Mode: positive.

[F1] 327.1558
84.044:30[C4H6NO+] 85.028:4[C4H5O2+] 86.096:3[C5H12N+] 102.055:41[C4H8NO2+] 107.086:4[C8H11+] 138.128:5[C9H16N+] 156.102:5[C8H14NO2+] 162.091:4[C10H12NO+] 180.102:10[C10H14NO2+] 196.061:15[C9H10NO4+] 197.129:17[C10H17N2O2+] 198.113:35[C10H16NO3+] 235.144:7[C13H19N2O2+] 236.128:4[C13H18NO3+] 263.141:6 264.123:7[C14H18NO4+] 281.150:12[C14H21N2O4+] 282.132:6 291.133:8[C15H19N2O4+] 299.160:5[C14H23N2O5+] 309.143:12 327.155:100[precursor]
Result: Composition C15H23N2O6+; not identified further. Estimated probability 0.99. tR 3.0 min.

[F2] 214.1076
57.070:9[C4H9+] 69.070:15[C5H9+] 85.065:6[C5H9O+] 86.096:7[C5H12N+] 112.076:30[C6H10NO+] 128.034:21[C5H6NO3+] 140.034:51[C6H6NO3+] 141.038:4 142.050:29[C6H8NO3+] 151.073:8 153.091:7[C9H13O2+] 154.050:5[C7H8NO3+] 154.086:9[C8H12NO2+] 168.101:4[C9H14NO2+] 172.097:100[C8H14NO3+] 173.100:5 178.086:3 179.070:5[C10H11O3+] 181.105:6 196.097:95[C10H14NO3+] 197.100:6 214.108:42[precursor]
Result: Likely formula C10H15NO4 ([M+H]+, ion C10H16NO4+). Estimated probability 0.94. tR 3.0 min.

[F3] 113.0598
53.003:2 57.034:1 67.054:13[C5H7+] 68.050:7 69.034:58[C4H5O+] 69.070:5[C5H9+] 70.029:23 70.065:2 71.049:9[C4H7O+] 72.081:1 72.937:1 79.054:4 85.065:4[C5H9O+] 86.060:2 89.002:3 95.024:2 95.049:11[C6H7O+] 95.086:2 96.008:14 96.081:7 97.065:2 113.060:100[precursor]
Result: Composition C6H9O2+; not identified further. Possibly formed in the source. Estimated probability 1.00. tR 3.1 min.

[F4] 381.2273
95.049:17[C6H7O+] 109.101:18[C8H13+] 119.086:19[C9H11+] 123.044:32[C7H7O2+] 125.096:19[C8H13O+] 133.101:16[C10H13+] 134.060:19 141.055:22[C7H9O3+] 145.101:47[C11H13+] 187.148:46[C14H19+] 190.063:29[C11H10O3+•] 192.060:23 205.159:30[C14H21O+] 213.128:17 241.122:24 259.133:45 286.023:25 287.016:90 309.185:31[C21H25O2+] 327.195:100[C21H27O3+] 345.206:62[C21H29O4+] 363.216:38[C21H31O5+]
Result: Likely formula C21H32O6 ([M+H]+, ion C21H33O6+). Estimated probability 0.91. tR 3.1 min.

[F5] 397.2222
97.101:30[C7H13+] 107.086:23[C8H11+] 135.081:12[C9H11O+] 145.101:12[C11H13+] 173.133:17[C13H17+] 187.148:14[C14H19+] 191.143:30[C13H19O+] 201.091:13[C13H13O2+] 205.159:39[C14H21O+] 233.154:37[C15H21O2+] 279.175:13[C20H23O+] 297.185:31[C20H25O2+] 315.195:72[C20H27O3+] 325.180:24[C21H25O3+] 333.206:46[C20H29O4+] 343.190:44[C21H27O4+] 351.217:80[C20H31O5+] 361.201:78[C21H29O5+] 362.203:12 379.212:100[C21H31O6+] 380.215:19 397.227:22[precursor]
Result: Composition C21H33O7+; not identified further. Class: Prenol lipids. Estimated probability 0.99. tR 3.1 min.

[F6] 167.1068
55.055:3 67.054:8[C5H7+] 79.054:32[C6H7+] 81.070:17[C6H9+] 83.049:3 93.070:39[C7H9+] 95.086:7[C7H11+] 97.065:7[C6H9O+] 107.049:3 107.086:8[C8H11+] 111.044:11[C6H7O2+] 121.101:100 122.105:7 123.081:12[C8H11O+] 123.117:3 125.060:17[C7H9O2+] 126.091:7 131.086:5[C10H11+] 139.112:4 149.096:19[C10H13O+] 150.055:12 167.107:29[precursor]
Result: Composition C10H15O2+; not identified further. Possibly formed in the source. Estimated probability 1.00. tR 3.1 min.

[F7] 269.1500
81.069:3 86.096:2 120.058:3 123.117:4 138.055:4[C7H8NO2+] 172.006:6 178.123:2 190.086:2 197.129:4 202.107:3 205.097:2 206.118:9[C12H16NO2+] 209.130:3 223.054:10 223.146:2 224.128:8[C12H18NO3+] 233.118:2 241.155:3 251.139:100[C13H19N2O3+] 252.122:2 252.143:6 269.150:27[precursor]
Result: Likely formula C13H20N2O4 ([M+H]+, ion C13H21N2O4+). Estimated probability 0.86. tR 3.1 min.

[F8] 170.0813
69.034:2 79.054:2 81.070:2 83.049:5[C5H7O+] 89.071:3 95.086:3[C7H11+] 97.065:3[C6H9O+] 100.076:4[C5H10NO+] 107.049:5[C7H7O+] 109.065:2 111.044:14[C6H7O2+] 123.081:3 124.076:4[C7H10NO+] 125.060:40[C7H9O2+] 126.063:2 128.071:8[C6H10NO2+] 143.070:27[C7H11O3+] 151.076:7 152.070:15[C8H10NO2+] 153.055:57[C8H9O3+] 154.058:3 170.081:100[precursor]
Result: Composition C8H12NO3+; not identified further. Estimated probability 0.97. tR 3.1 min.

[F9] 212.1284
86.096:2 96.044:2 107.086:2 124.039:1 127.039:3[C6H7O3+] 128.071:2[C6H10NO2+] 129.055:3[C6H9O3+] 135.081:2 139.039:3[C7H7O3+] 140.034:2 140.071:2 152.107:12[C9H14NO+] 153.091:2 156.066:5[C7H10NO3+] 167.107:8[C10H15O2+] 180.102:52[C10H14NO2+] 181.105:3 184.133:3[C10H18NO2+] 185.117:5[C10H17O3+] 194.118:3[C11H16NO2+] 195.102:2[C11H15O3+] 212.128:100[precursor]
Result: Composition C11H18NO3+; not identified further. Estimated probability 1.00. tR 3.2 min.

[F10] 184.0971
72.081:2[C4H10N+] 81.070:2[C6H9+] 83.049:1 93.070:2[C7H9+] 97.065:4[C6H9O+] 107.049:1 111.080:2[C7H11O+] 121.065:4[C8H9O+] 121.101:4 124.076:3[C7H10NO+] 125.060:30[C7H9O2+] 139.075:41[C8H11O2+] 140.079:2 142.050:3[C6H8NO3+] 142.086:3[C7H12NO2+] 149.096:1 157.086:5[C8H13O3+] 166.086:10[C9H12NO2+] 167.070:23[C9H11O3+] 167.107:2 168.074:1 184.097:100[precursor]
Result: Likely formula C9H13NO3 ([M+H]+, ion C9H14NO3+). Estimated probability 0.93. tR 3.2 min.
Chance of each structure for C9H13NO3 [M+H]+: 0.15 3-Aipta, CC(=O)C1=C(O)C(C(C)C)NC1=O; 0.85 none of these

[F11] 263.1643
67.054:18[C5H7+] 71.049:20[C4H7O+] 109.101:72[C8H13+] 131.086:14[C10H11+] 133.101:31[C10H13+] 143.085:18[C11H11+] 145.101:15[C11H13+] 147.117:38[C11H15+] 157.101:38[C12H13+] 159.081:14[C11H11O+] 173.096:100[C12H13O+] 175.112:28[C12H15O+] 175.148:13[C13H19+] 185.096:14[C13H13O+] 185.132:32[C14H17+] 193.123:18[C12H17O2+] 199.148:20[C15H19+] 203.107:19[C13H15O2+] 217.159:34[C15H21O+] 227.143:26[C16H19O+] 245.154:78[C16H21O2+] 263.163:49[precursor]
Result: Composition C16H23O3+; not identified further. Estimated probability 1.00. tR 3.2 min.

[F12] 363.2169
81.070:26[C6H9+] 95.049:33[C6H7O+] 109.101:37[C8H13+] 119.086:30[C9H11+] 123.044:67[C7H7O2+] 125.096:32[C8H13O+] 127.112:26[C8H15O+] 133.101:35[C10H13+] 140.071:28 141.055:32[C7H9O3+] 145.101:68[C11H13+] 187.148:54[C14H19+] 205.159:41[C14H21O+] 239.143:28 241.122:46 257.154:36[C17H21O2+] 259.133:73[C16H19O3+] 275.164:31[C17H23O3+] 309.185:37[C21H25O2+] 327.196:91[C21H27O3+] 345.206:79[C21H29O4+] 363.217:100[precursor]
Result: Composition C21H31O5+; not identified further. Estimated probability 1.00. tR 3.2 min.

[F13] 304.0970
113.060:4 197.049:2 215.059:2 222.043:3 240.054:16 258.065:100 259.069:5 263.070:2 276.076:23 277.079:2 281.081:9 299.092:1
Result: Not annotated. tR 3.2 min.

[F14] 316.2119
71.049:21[C4H7O+] 109.101:43[C8H13+] 125.096:9[C8H13O+] 131.086:10[C10H11+] 133.101:76[C10H13+] 143.086:11[C11H11+] 147.117:46[C11H15+] 157.101:23[C12H13+] 173.096:69[C12H13O+] 175.112:39 185.133:31[C14H17+] 191.107:13 193.123:41 199.148:15[C15H19+] 203.107:23[C13H15O2+] 217.159:38[C15H21O+] 227.143:25[C16H19O+] 245.154:100[C16H21O2+] 246.157:9 263.164:85[C16H23O3+] 281.175:56[C16H25O4+] 316.212:11[precursor]
Result: Likely formula C16H26O5 ([M+NH4]+, ion C16H30NO5+). Estimated probability 0.98. tR 3.2 min.

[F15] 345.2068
95.049:9[C6H7O+] 100.112:9 102.091:14 105.070:14[C8H9+] 107.086:8[C8H11+] 109.101:6[C8H13+] 119.086:15[C9H11+] 123.044:8[C7H7O2+] 123.117:8[C9H15+] 141.055:11[C7H9O3+] 145.101:12[C11H13+] 147.117:100[C11H15+] 151.112:6[C10H15O+] 169.050:8[C8H9O4+] 172.133:11 179.071:8[C10H11O3+] 187.148:9[C14H19+] 254.212:7 258.065:8 327.196:16[C21H27O3+] 328.248:30 345.207:19[precursor]
Result: Composition C21H29O4+; not identified further. Estimated probability 1.00. tR 3.3 min.

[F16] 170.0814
69.070:23[C5H9+] 83.049:6[C5H7O+] 85.028:18[C4H5O2+] 86.096:27[C5H12N+] 89.071:5 97.065:4[C6H9O+] 100.076:4[C5H10NO+] 102.055:38[C4H8NO2+] 107.049:5[C7H7O+] 109.065:4[C7H9O+] 111.044:14[C6H7O2+] 123.044:28[C7H7O2+] 123.080:4 124.047:5 124.076:4[C7H10NO+] 125.060:39[C7H9O2+] 128.071:8[C6H10NO2+] 130.065:4 143.070:29[C7H11O3+] 152.071:16[C8H10NO2+] 153.055:57[C8H9O3+] 170.081:100[precursor]
Result: Composition C8H12NO3+; not identified further. Estimated probability 1.00. tR 3.4 min.

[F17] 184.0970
72.081:2[C4H10N+] 81.070:2[C6H9+] 83.049:1 93.070:1 97.065:4[C6H9O+] 107.049:1 111.080:2[C7H11O+] 121.065:3[C8H9O+] 121.101:2 124.076:2[C7H10NO+] 125.060:28[C7H9O2+] 138.092:1 139.075:39[C8H11O2+] 140.079:1 142.050:2[C6H8NO3+] 142.086:3[C7H12NO2+] 149.060:1 157.086:4[C8H13O3+] 166.086:10[C9H12NO2+] 167.070:22[C9H11O3+] 167.107:1 184.097:100[precursor]
Result: Composition C9H14NO3+; not identified further. Estimated probability 1.00. tR 3.4 min.

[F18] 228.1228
67.054:10[C5H7+] 69.070:17[C5H9+] 86.097:18[C5H12N+] 99.044:9[C5H7O2+] 109.101:16[C8H13+] 125.024:10[C6H5O3+] 125.096:17[C8H13O+] 142.050:10[C6H8NO3+] 142.086:7[C7H12NO2+] 143.107:8[C8H15O2+] 146.024:7 149.096:10[C10H13O+] 168.102:70[C9H14NO2+] 182.118:31[C10H16NO2+] 186.101:13 186.113:15[C9H16NO3+] 191.107:10 192.101:9 196.097:22[C10H14NO3+] 209.118:13 210.113:100[C11H16NO3+] 228.123:44[precursor]
Result: Composition C11H18NO4+; not identified further. Estimated probability 1.00. tR 3.4 min.

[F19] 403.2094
86.097:1 228.098:1 230.139:1 245.151:1[C14H22NaO2+] 258.161:1 263.162:22[C14H24NaO3+] 264.166:2 385.201:2 386.206:1 386.255:1 403.210:100[precursor]
Result: Likely formula C21H32O6 ([M+Na]+, ion C21H32NaO6+). Estimated probability 0.97. tR 3.4 min.

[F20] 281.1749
69.070:23[C5H9+] 81.070:24[C6H9+] 83.086:37[C6H11+] 93.070:21[C7H9+] 105.070:21[C8H9+] 107.086:76[C8H11+] 109.101:66[C8H13+] 119.086:29[C9H11+] 127.112:19[C8H15O+] 133.101:27[C10H13+] 135.081:28[C9H11O+] 139.075:23[C8H11O2+] 153.091:35[C9H13O2+] 161.133:40[C12H17+] 175.148:23[C13H19+] 203.143:18[C14H19O+] 221.154:23[C14H21O2+] 237.149:24[C14H21O3+] 245.154:29[C16H21O2+] 258.092:19 263.164:53[C16H23O3+] 281.175:100[precursor]
Result: Composition C16H25O4+; not identified further. Estimated probability 1.00. tR 3.4 min.

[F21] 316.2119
81.070:24[C6H9+] 83.086:33[C6H11+] 107.086:34[C8H11+] 109.101:41[C8H13+] 111.080:19[C7H11O+] 119.086:21[C9H11+] 125.096:28[C8H13O+] 133.101:20[C10H13+] 139.075:20[C8H11O2+] 153.091:40[C9H13O2+] 161.132:43[C12H17+] 167.070:20[C9H11O3+] 175.148:22[C13H19+] 203.143:26[C14H19O+] 221.154:22[C14H21O2+] 237.149:25[C14H21O3+] 245.154:35[C16H21O2+] 255.159:49[C14H23O4+] 263.164:100[C16H23O3+] 281.175:49[C16H25O4+] 299.185:54[C16H27O5+] 316.212:40[precursor]
Result: Composition C16H30NO5+; not identified further. Estimated probability 1.00. tR 3.4 min.

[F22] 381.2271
81.070:30[C6H9+] 95.049:35[C6H7O+] 107.086:45[C8H11+] 109.101:89[C8H13+] 123.044:64[C7H7O2+] 125.096:45[C8H13O+] 127.112:30[C8H15O+] 141.055:51[C7H9O3+] 143.107:63[C8H15O2+] 145.101:62[C11H13+] 147.117:43[C11H15+] 177.091:27[C11H13O2+] 179.070:52[C10H11O3+] 187.148:45[C14H19+] 197.081:100[C10H13O4+] 205.159:46[C14H21O+] 241.123:30 259.133:30 309.185:31[C21H25O2+] 327.195:89[C21H27O3+] 345.206:70[C21H29O4+] 363.217:57[C21H31O5+]
Result: Composition C21H33O6+; not identified further. Estimated probability 1.00. tR 3.4 min.

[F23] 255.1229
69.034:3 69.070:8[C5H9+] 93.070:3 95.049:10[C6H7O+] 97.065:20[C6H9O+] 99.044:2 111.080:2 113.060:4[C6H9O2+] 128.071:3 141.055:100[C7H9O3+] 142.058:4 149.096:3 159.080:2 173.096:4 177.091:2 191.107:5[C12H15O2+] 195.102:2 209.117:29[C12H17O3+] 219.102:4[C13H15O3+] 237.112:33[C13H17O4+] 238.116:3 255.121:9[precursor]
Result: Composition C13H19O5+; not identified further. Estimated probability 0.99. tR 3.4 min.

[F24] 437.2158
84.081:1 86.096:1 139.075:1 184.074:1 184.097:5 221.129:1 253.068:1 263.162:1 275.139:1 291.170:1 299.070:1 305.172:1 316.072:1 335.183:1 391.211:1 400.179:1 401.194:3 404.214:1 418.184:2 419.204:31[C21H32NaO7+] 420.207:4 437.213:100[precursor]
Result: Likely formula C21H34O8 ([M+Na]+, ion C21H34NaO8+). Estimated probability 0.95. tR 3.5 min.

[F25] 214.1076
57.070:9[C4H9+] 69.070:6[C5H9+] 81.070:3 84.081:4[C5H10N+] 85.065:6[C5H9O+] 86.096:7[C5H12N+] 112.076:10[C6H10NO+] 126.091:5[C7H12NO+] 128.034:7[C5H6NO3+] 137.060:6[C8H9O2+] 140.034:19[C6H6NO3+] 142.050:6[C6H8NO3+] 144.102:3 151.075:4[C9H11O2+] 154.086:4[C8H12NO2+] 168.102:7[C9H14NO2+] 172.097:100[C8H14NO3+] 173.100:5 179.070:13[C10H11O3+] 195.117:3 196.097:30[C10H14NO3+] 214.108:42[precursor]
Result: Likely formula C10H15NO4 ([M+H]+, ion C10H16NO4+). Estimated probability 0.94. tR 3.5 min.

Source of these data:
Organism: Alternaria
Acquired on: Q Exactive
Extract: ethyl acetate
Time: 3 weeks
Material: fungal culture extract
Method: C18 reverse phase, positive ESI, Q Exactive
Study: Chemical and Genetic Fungal Diversity
